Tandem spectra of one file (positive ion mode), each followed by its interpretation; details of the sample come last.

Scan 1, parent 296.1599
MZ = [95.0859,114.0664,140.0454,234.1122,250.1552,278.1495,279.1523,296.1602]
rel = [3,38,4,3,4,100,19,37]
annotation = ["","C4H8N3O+ loss of C10H14O3","","","C13H20N3O2+ loss of CH2O2","C14H20N3O3+ loss of H2O","","C14H22N3O4+ precursor"]
Assignment: Ion C14H22N3O4+, likely [M+H]+ of C14H21N3O4; structure open. It comes off at 2.2 min.

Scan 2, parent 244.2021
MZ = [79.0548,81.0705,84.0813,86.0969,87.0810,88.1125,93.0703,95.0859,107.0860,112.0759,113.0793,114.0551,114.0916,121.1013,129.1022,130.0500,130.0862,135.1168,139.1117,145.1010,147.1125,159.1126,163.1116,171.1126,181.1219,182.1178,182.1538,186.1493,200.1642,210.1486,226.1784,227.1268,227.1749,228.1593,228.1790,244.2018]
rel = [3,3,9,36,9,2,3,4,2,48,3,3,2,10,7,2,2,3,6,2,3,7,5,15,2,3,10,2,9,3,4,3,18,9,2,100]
annotation = ["C6H7+ loss of C6H19N3O2","C6H9+ loss of C6H17N3O2","C5H10N+ loss of C7H16N2O2","C5H12N+ loss of C7H14N2O2","C5H11O+ loss of C7H15N3O","C5H14N+ loss of C7H12N2O2","C7H9+ loss of C5H17N3O2","C7H11+ loss of C5H15N3O2","C8H11+ loss of C4H15N3O2","C6H10NO+ loss of C6H16N2O","","C5H8NO2+ loss of C7H18N2","C6H12NO+ loss of C6H14N2O","C9H13+ loss of C3H13N3O2","C6H13N2O+ loss of C6H13NO","","C6H12NO2+ loss of C6H14N2","C10H15+ loss of C2H11N3O2","C9H15O+ loss of C3H11N3O","","C6H15N2O2+ loss of C6H11N","C7H15N2O2+ loss of C5H11N","","C8H15N2O2+ loss of C4H11N","","","C11H20NO+ loss of CH6N2O","C10H20NO2+ loss of C2H6N2","C11H22NO2+ loss of CH4N2","","","","C12H23N2O2+ loss of NH3","","","C12H26N3O2+ precursor"]
Assignment: C12H26N3O2+ fits the precursor and fragments; [M+H]+ of C12H25N3O2. Structure not assigned. It comes off at 2.3 min.

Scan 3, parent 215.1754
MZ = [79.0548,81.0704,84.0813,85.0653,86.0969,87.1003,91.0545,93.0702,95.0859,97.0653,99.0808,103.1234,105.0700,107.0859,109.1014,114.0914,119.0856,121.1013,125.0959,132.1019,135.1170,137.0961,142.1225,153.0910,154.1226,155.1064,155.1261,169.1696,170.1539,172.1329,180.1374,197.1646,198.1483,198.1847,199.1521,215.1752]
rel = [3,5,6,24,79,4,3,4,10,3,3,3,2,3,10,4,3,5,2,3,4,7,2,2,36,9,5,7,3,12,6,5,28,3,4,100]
annotation = ["C6H7+ loss of C5H16N2O2","C6H9+ loss of C5H14N2O2","C5H10N+ loss of C6H13NO2","C5H9O+ loss of C6H14N2O","C5H12N+ loss of C6H11NO2","","","C7H9+ loss of C4H14N2O2","C7H11+ loss of C4H12N2O2","","C6H11O+ loss of C5H12N2O","","","","C8H13+ loss of C3H10N2O2","C6H12NO+ loss of C5H11NO","","C9H13+ loss of C2H10N2O2","","","C10H15+ loss of CH8N2O2","C9H13O+ loss of C2H10N2O","","","C9H16NO+ loss of C2H7NO","C9H15O2+ loss of C2H8N2","","C10H21N2+ loss of CH2O2","","C9H18NO2+ loss of C2H5N","","C11H21N2O+ loss of H2O","C11H20NO2+ loss of NH3","","","C11H23N2O2+ precursor"]
Assignment: Ion C11H23N2O2+, likely [M+H]+ of C11H22N2O2; structure open. It comes off at 2.2 min.

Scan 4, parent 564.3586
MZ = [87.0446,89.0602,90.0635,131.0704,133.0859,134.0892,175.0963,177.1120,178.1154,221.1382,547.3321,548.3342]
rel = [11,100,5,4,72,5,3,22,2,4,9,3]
annotation = ["C4H7O2+","C4H9O2+ from *CCOCCO","","C6H11O3+","C6H13O3+ from *CCOCCOCCO","","C8H15O4+","C8H17O4+ from *CCOCCOCCOCCO","","C10H21O5+ from *CCOCCOCCOCCOCCO","C24H51O13+ loss of NH3",""]
Assignment: Putatively dodecaethylene glycol (C24H50O13, [M+NH4]+): OCCOCCOCCOCCOCCOCCOCCOCCOCCOCCOCCOCCO. It comes off at 2.4 min.

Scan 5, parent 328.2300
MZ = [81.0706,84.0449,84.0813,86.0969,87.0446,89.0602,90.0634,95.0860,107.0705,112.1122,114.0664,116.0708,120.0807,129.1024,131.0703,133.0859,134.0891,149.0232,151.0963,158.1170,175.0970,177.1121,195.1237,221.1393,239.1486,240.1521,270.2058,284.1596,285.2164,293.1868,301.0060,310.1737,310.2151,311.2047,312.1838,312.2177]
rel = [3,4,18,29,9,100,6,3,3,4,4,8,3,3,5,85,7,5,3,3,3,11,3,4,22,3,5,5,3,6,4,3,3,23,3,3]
annotation = ["","","","","C4H7O2+","C4H9O2+","","","","","","","","","C6H11O3+ loss of C8H23NO4","C6H13O3+ loss of C8H21NO4","","","","","","C8H17O4+ loss of C6H17NO3","","","C10H23O6+ loss of C4H11NO","","","","","","","","","","",""]
Assignment: Composition C14H34NO7+; not identified further. It comes off at 2.2 min.

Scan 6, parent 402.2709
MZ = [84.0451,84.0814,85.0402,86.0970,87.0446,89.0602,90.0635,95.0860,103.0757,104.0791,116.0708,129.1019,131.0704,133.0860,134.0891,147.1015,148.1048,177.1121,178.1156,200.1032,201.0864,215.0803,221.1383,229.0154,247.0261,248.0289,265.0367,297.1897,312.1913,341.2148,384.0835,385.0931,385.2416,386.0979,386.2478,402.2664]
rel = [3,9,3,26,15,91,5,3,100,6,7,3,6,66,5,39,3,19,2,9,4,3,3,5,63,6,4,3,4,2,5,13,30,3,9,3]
annotation = ["","","","","C4H7O2+","C4H9O2+","","","C5H11O2+","","","","C6H11O3+","C6H13O3+","","C7H15O3+","","C8H17O4+","","","","","","","","","","","","","","","C17H37O9+ loss of NH3","","","C17H40NO9+ precursor"]
Assignment: Composition C17H40NO9+; not identified further. It comes off at 2.3 min.

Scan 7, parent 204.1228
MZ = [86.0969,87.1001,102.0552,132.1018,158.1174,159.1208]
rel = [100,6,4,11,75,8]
annotation = ["C5H12N+ loss of C4H6O4","","C4H8NO2+ loss of C5H10O2","C6H14NO2+ loss of C3H4O2","C8H16NO2+ loss of CH2O2",""]
Assignment: Composition C9H18NO4+; not identified further. It comes off at 2.2 min.

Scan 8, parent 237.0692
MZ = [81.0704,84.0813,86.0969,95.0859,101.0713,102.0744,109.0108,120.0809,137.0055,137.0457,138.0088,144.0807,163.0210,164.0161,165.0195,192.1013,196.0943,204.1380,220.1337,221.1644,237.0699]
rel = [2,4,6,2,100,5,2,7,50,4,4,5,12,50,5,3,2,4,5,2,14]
annotation = ["","","","","C4H9N2O+ loss of C7H4OS","","","C8H10N+ loss of C3H3NO2S","C7H5OS+ loss of C4H8N2O","","","C10H10N+ loss of CH3NO2S","C9H7OS+ loss of C2H6N2O","C8H6NOS+ loss of C3H7NO","","","","","","","C11H13N2O2S+ precursor"]
Assignment: Ion C11H13N2O2S+, likely [M+H]+ of C11H12N2O2S; structure open. It comes off at 2.3 min.

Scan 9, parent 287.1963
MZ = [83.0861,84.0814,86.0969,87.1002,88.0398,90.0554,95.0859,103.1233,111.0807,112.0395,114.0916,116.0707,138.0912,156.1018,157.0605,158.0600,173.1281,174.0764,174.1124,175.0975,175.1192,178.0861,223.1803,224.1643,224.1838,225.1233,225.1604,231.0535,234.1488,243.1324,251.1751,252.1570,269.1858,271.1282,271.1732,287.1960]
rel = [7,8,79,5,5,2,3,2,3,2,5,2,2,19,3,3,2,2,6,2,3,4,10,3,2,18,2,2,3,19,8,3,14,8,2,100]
annotation = ["C6H11+","C5H10N+","C5H12N+","","C3H6NO2+ loss of C11H21NO2","","","","","","C6H12NO+ loss of C8H15NO3","","","C8H14NO2+ loss of C6H13NO2","C6H9N2O3+ loss of C8H18O","","","","C8H16NO3+ loss of C6H11NO","","","","C13H23N2O+ loss of CH2O2 + H2O","","","C11H17N2O3+ loss of C3H10O","","","","","C14H23N2O2+ loss of 2 H2O","","C14H25N2O3+ loss of H2O","","","C14H27N2O4+ precursor"]
Assignment: Ion C14H27N2O4+, likely [M+H]+ of C14H26N2O4; structure open. It comes off at 2.2 min.

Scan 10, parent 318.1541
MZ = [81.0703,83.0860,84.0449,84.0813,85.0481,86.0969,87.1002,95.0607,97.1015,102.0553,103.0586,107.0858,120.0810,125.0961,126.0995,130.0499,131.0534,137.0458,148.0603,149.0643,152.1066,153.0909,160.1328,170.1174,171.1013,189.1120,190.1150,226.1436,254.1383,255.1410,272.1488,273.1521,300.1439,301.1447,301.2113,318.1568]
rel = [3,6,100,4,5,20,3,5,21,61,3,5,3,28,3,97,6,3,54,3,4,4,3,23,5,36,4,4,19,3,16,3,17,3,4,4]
annotation = ["","C6H11+","C4H6NO+","C5H10N+","","C5H12N+","","","C7H13+","C4H8NO2+","","C8H11+","","C8H13O+ loss of C6H11NO6","","C5H8NO3+ loss of C9H16O4","","","C5H10NO4+ loss of C9H14O3","","C9H14NO+ loss of C5H10O6","","","C9H16NO2+ loss of C5H8O5","C9H15O3+ loss of C5H9NO4","C9H17O4+ loss of C5H7NO3","","","C13H20NO4+ loss of CH2O2 + H2O","","C13H22NO5+ loss of CH2O2","","C14H22NO6+ loss of H2O","","","C14H24NO7+ precursor"]
Assignment: Ion C14H24NO7+, likely [M+H]+ of C14H23NO7; structure open. It comes off at 2.3 min.
Ranked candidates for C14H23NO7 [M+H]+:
O=C(O)CCCCCCCC(=O)NC(CCC(=O)O)C(=O)O (in silico) 22%
not listed 78%

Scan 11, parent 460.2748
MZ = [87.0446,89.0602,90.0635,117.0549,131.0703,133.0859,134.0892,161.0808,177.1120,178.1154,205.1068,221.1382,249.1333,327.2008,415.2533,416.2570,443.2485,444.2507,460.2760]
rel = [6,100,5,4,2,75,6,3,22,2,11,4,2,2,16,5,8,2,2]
annotation = ["C4H7O2+","C4H9O2+","","C5H9O3+","","C6H13O3+","","","C8H17O4+","","C9H17O5+","C10H21O5+","","","C18H39O10+ loss of CH3NO","","C19H39O11+ loss of NH3","","C19H42NO11+ precursor"]
Assignment: Ion C19H42NO11+, likely [M+NH4]+ of C19H38O11; structure open. It comes off at 2.4 min.
Ranked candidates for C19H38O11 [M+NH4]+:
O=COCCOCCOCCOCCOCCOCCOCCOCCOCCO (in silico) 18%
O=C(O)CCOCCOCCOCCOCCOCCOCCOCCOCCO 12%
not listed 70%

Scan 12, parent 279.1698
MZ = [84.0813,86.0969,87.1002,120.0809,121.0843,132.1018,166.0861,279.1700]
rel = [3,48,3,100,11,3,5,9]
annotation = ["C5H10N+ loss of C10H13NO3","C5H12N+ loss of C10H11NO3","","C8H10N+ loss of C7H13NO3","","C6H14NO2+ loss of C9H9NO","","C15H23N2O3+ precursor"]
Assignment: [M+H]+ of H-Phe-Leu-OH (C15H22N2O3); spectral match. CC(C)CC(NC(=O)C(N)Cc1ccccc1)C(=O)O Could also be Phenylalanylisoleucine (CCC(C)C(NC(=O)C(N)Cc1ccccc1)C(=O)O). It comes off at 2.2 min.

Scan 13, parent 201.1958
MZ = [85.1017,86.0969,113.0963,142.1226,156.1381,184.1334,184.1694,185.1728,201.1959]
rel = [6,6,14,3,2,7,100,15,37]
annotation = ["C6H13+ loss of C5H12N2O","C5H12N+ loss of C6H13NO","C7H13O+ loss of C4H12N2","","","","C11H22NO+ loss of NH3","","C11H25N2O+ precursor"]
Assignment: Ion C11H25N2O+, likely [M+H]+ of C11H24N2O; structure open. It comes off at 2.3 min.

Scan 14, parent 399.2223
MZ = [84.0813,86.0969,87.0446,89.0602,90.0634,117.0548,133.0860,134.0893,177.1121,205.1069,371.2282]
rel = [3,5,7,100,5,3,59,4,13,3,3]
annotation = ["","","C4H7O2+","C4H9O2+","","","C6H13O3+","","C8H17O4+","",""]
Assignment: Ion C17H35O10+, likely [M+H]+ of C17H34O10; structure open. It comes off at 2.3 min.
Ranked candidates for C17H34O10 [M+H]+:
O=COCCOCCOCCOCCOCCOCCOCCOCCO (in silico) 18%
O=C(O)CCOCCOCCOCCOCCOCCOCCOCCO 9%
not listed 73%

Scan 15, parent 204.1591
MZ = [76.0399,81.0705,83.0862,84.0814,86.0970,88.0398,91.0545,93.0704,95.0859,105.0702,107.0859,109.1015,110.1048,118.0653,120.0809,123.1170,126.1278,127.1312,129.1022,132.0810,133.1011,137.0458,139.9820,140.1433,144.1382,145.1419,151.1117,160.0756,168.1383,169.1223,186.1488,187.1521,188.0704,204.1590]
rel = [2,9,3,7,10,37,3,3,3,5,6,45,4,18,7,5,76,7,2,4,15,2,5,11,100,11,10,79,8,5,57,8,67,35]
annotation = ["","C6H9+ loss of C4H13NO3","","C5H10N+ loss of C5H12O3","C5H12N+ loss of C5H10O3","C3H6NO2+ loss of C7H16O","","","","C8H9+ loss of C2H13NO3","C8H11+ loss of C2H11NO3","C8H13+ loss of C2H9NO3","","","C8H10N+ loss of C2H12O3","C9H15+ loss of CH7NO3","C8H16N+ loss of C2H6O3","","","","C10H13+ loss of H9NO3","","","C9H18N+ loss of CH2O2 + H2O","C8H18NO+ loss of C2H4O2","","C10H15O+ loss of 2 H2O + NH3","","C10H18NO+ loss of 2 H2O","C10H17O2+ loss of H2O + NH3","C10H20NO2+ loss of H2O","","","C10H22NO3+ precursor"]
Assignment: Ion C10H22NO3+, likely [M+H]+ of C10H21NO3; structure open. It comes off at 2.4 min.
Ranked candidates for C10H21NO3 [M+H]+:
CCCCCCC(O)C(N)CC(=O)O (in silico) 8%
CCCCCC(O)CC(N)CC(=O)O (in silico) 7%
not listed 85%

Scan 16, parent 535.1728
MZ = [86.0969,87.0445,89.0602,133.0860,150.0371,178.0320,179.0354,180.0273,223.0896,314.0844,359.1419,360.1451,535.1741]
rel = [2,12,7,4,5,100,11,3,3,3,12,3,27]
annotation = ["","C4H7O2+","C4H9O2+","C6H13O3+","C8H8NS+","C9H8NOS+","","","","","C19H23N2O3S+ loss of C6H8O6","","C25H31N2O9S+ precursor"]
Assignment: Ion C25H31N2O9S+, likely [M+H]+ of C25H30N2O9S; structure open. It comes off at 2.2 min.
Ranked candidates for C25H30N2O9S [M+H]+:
CN(C)CCN1C(=O)C(OC2OC(C(=O)O)C(O)C(O)C2O)C(c2ccc(O)cc2)Sc2ccccc21 (in silico) 16%
not listed 84%

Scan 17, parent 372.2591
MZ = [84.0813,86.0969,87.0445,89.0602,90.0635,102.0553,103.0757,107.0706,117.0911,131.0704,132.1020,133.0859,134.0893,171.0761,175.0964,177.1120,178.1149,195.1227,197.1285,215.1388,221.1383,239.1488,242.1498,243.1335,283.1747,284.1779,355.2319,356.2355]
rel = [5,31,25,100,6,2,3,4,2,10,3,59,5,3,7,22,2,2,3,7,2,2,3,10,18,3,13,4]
annotation = ["","","C4H7O2+","C4H9O2+","","","","C4H11O3+","","C6H11O3+","","C6H13O3+","","","C8H15O4+ loss of C8H23NO4","C8H17O4+ loss of C8H21NO4","","","","","","","","","C12H27O7+ loss of C4H11NO","","C16H35O8+ loss of NH3",""]
Assignment: Composition C16H38NO8+; not identified further. It comes off at 2.3 min.

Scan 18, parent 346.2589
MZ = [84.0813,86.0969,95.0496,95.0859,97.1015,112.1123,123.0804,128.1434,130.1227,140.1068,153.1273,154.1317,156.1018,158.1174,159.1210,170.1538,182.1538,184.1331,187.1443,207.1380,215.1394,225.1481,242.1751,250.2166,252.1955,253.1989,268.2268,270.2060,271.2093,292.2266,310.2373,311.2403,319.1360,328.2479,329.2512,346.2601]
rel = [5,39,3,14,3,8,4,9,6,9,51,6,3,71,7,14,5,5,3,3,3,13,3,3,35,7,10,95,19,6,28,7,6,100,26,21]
annotation = ["C5H10N+","C5H12N+","","C7H11+","","C7H14N+","C8H11O+","C8H18N+","C7H16NO+","C8H14NO+","C10H17O+ loss of C8H19NO4","","","C8H16NO2+ loss of C10H20O3","","C10H20NO+ loss of C8H16O4","C11H20NO+ loss of C7H16O4","C10H18NO2+ loss of C8H18O3","","","","","","","C15H26NO2+ loss of C3H10O3","","C16H30NO2+ loss of C2H6O3","C15H28NO3+ loss of C3H8O2","","C18H30NO2+ loss of 3 H2O","C18H32NO3+ loss of 2 H2O","","","C18H34NO4+ loss of H2O","","C18H36NO5+ precursor"]
Assignment: Ion C18H36NO5+, likely [M+H]+ of C18H35NO5; structure open. It comes off at 2.4 min.
Ranked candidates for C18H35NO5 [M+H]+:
CC1CCCC(C)(O)CCCN(C)C(C)C(O)C(C)(O)COC1=O 6%
CC1CNC(C)C(O)C(C)(O)COC(=O)C(C)CCCC(C)(O)C1 3%
CCC1OC(=O)C(C)CCCC(C)(O)CCCNC(C)C(O)C1O 3%
not listed 88%

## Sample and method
Source: Homo sapiens
Acquired on: Q Exactive
Preparation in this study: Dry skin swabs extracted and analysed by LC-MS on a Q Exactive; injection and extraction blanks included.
Material: skin swab, left hip (dry swab)
Clinical group: post rupture
Time: 16 days since placement
Study: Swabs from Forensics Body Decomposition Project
Keywords: Corpse, Swab, Decomposition
